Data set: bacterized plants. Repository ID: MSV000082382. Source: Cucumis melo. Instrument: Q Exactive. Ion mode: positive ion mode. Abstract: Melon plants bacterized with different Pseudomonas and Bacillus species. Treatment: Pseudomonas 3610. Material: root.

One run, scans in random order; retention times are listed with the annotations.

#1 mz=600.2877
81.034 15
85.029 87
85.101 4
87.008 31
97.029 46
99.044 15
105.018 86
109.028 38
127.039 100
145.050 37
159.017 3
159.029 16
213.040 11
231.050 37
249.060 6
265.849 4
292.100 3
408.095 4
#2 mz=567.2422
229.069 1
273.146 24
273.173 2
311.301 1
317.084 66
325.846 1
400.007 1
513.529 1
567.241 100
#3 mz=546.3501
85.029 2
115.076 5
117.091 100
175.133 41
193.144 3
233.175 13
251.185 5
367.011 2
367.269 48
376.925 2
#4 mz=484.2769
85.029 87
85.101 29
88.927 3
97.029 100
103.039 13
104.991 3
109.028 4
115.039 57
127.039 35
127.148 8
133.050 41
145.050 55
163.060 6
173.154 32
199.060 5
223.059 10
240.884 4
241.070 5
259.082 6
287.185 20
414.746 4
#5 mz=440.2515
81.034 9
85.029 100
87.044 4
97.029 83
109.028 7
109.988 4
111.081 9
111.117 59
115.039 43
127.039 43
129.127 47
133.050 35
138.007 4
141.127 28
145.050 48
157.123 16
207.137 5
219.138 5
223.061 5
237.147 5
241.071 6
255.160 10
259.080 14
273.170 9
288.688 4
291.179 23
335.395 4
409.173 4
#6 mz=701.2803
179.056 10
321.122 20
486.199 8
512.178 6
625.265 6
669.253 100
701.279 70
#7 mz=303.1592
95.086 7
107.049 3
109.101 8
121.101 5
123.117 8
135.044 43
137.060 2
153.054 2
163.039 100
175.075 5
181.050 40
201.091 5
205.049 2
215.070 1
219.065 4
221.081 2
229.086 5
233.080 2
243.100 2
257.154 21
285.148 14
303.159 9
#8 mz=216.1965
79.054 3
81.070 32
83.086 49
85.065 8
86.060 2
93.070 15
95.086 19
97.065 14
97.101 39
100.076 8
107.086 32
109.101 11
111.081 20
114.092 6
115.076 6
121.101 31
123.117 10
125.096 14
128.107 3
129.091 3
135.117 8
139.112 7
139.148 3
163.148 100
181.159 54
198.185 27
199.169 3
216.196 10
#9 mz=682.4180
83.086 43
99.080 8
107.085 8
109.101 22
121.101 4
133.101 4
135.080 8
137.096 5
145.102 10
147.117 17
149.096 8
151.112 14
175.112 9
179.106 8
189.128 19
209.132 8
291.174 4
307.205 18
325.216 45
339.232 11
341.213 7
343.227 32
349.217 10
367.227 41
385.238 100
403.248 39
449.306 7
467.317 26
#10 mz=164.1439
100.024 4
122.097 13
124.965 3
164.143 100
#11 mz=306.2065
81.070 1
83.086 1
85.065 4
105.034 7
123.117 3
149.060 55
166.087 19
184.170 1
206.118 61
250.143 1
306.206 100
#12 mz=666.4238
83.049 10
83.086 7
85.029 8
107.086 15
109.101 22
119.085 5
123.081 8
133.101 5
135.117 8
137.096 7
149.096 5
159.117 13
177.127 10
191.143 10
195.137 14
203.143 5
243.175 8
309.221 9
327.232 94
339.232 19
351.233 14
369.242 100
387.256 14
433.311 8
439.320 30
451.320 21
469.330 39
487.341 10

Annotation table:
1 (600.2877): Assigned ions: 127.039 C6H7O3+, 85.029 C4H5O2+. Likely formula C25H42O15 ([M+NH4]+, ion C25H46NO15+). Elutes at 3.32 min.
2 (567.2422): Fragments: 317.084 C11H18NaO9+, 273.146 C15H22NaO3+. Likely formula C26H40O12 ([M+Na]+, ion C26H40NaO12+). Elutes at 3.32 min.
3 (546.3501): Likely formula C24H48O12 ([M+NH4]+, ion C24H52NO12+). Elutes at 2.76 min.
Structure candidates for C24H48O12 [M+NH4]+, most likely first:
  CC(CO)OCC(C)OCC(C)OCC(C)OCC(C)OCC(C)OC1OC(CO)C(O)C(O)C1O (in silico) 0.08
  CC(O)COC(C)COC(C)COC(C)COC(C)COC(C)COC1OC(CO)C(O)C(O)C1O (in silico) 0.08
  something else 0.84
4 (484.2769): Likely formula C21H38O11 ([M+NH4]+, ion C21H42NO11+). Elutes at 3.26 min.
5 (440.2515): Fragments: 145.050 C6H9O4+, 129.127 C8H17O+, 127.039 C6H7O3+, 111.117 C8H15+, 97.029 C5H5O2+, 85.029 C4H5O2+. Likely formula C19H34O10 ([M+NH4]+, ion C19H38NO10+). Class: Fatty Acyls. Elutes at 2.72 min.
6 (701.2803): Likely formula C35H42N4O10 ([M+Na]+, ion C35H42N4NaO10+). Class: Tetrapyrroles and derivatives. Elutes at 2.95 min.
Structure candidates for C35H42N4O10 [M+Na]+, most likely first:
  Hv-NCC-1, COC(=O)C1C(=O)c2c([nH]c(Cc3[nH]c(C=O)c(C)c3CCO)c2C)C1c1[nH]c(CC2NC(=O)C(C(O)CO)=C2C)c(C)c1CCC(=O)O 0.49
  something else 0.51
7 (303.1592): Assigned ions: 257.154 C17H21O2+, 181.050 C9H9O4+, 163.039 C9H7O3+, 135.044 C8H7O2+. Composition C18H23O4+; not identified further. Elutes at 2.86 min.
8 (216.1965): Assigned ions: 181.159 C12H21O+, 163.148 C12H19+, 83.086 C6H11+. Composition C12H26NO2+; not identified further. Elutes at 3.42 min.
9 (682.4180): Assigned ions: 385.238 C24H33O4+, 325.216 C22H29O2+. Likely formula C36H56O11 ([M+NH4]+, ion C36H60NO11+). Elutes at 3.20 min.
10 (164.1439): Likely formula C11H17N ([M+H]+, ion C11H18N+). Elutes at 2.83 min.
11 (306.2065): Likely formula C18H27NO3 ([M+H]+, ion C18H28NO3+). Class: Benzene and substituted derivatives. Elutes at 2.48 min.
Structure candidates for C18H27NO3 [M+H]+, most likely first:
  CC1(C)CC(O)CC(C)(C)N1CCOC(=O)c1ccccc1 (in silico) 0.20
  something else 0.80
12 (666.4238): Assigned ions: 369.242 C24H33O3+, 327.232 C22H31O2+. Likely formula C36H56O10 ([M+NH4]+, ion C36H60NO10+). Elutes at 3.83 min.
